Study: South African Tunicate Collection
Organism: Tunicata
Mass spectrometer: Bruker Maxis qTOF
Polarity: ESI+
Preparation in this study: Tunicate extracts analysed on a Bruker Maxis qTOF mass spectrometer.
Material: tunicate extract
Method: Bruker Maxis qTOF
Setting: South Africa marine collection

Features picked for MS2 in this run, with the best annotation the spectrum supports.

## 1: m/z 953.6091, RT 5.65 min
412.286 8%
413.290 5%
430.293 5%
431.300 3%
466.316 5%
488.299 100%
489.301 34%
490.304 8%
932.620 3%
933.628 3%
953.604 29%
The ion is C52H86N2NaO12+.

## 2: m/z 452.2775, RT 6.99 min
121.101 5% <C9H13+>
163.150 3%
216.063 3%
280.265 12% <C18H34NO+>
311.259 100% <C19H35O3+>
312.263 20%
452.278 5% <C21H43NO7P+ precursor>
[M+H]+ of LPE 16:1, C21H42NO7P (rule-based lipid annotation).

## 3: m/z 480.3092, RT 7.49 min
104.106 7% <C5H14NO+>
121.029 6% <C7H5O2+>
123.112 5%
136.078 5%
165.161 4%
184.074 12% <C5H15NO4P+>
185.098 5%
221.115 4%
223.176 8%
230.101 6%
236.144 6% <C17H18N+>
245.121 5%
248.242 8%
249.176 7%
251.137 4%
251.197 4%
308.290 6%
339.290 100% <C21H39O3+>
339.720 6%
340.295 24%
341.291 6%
342.296 7%
370.210 5%
384.273 4%
413.235 8%
418.085 6%
420.245 4%
461.195 4%
461.258 4%
463.257 4%
477.265 7%
478.306 6%
480.307 9% <C23H47NO7P+ precursor>
The ion is C23H47NO7P+.
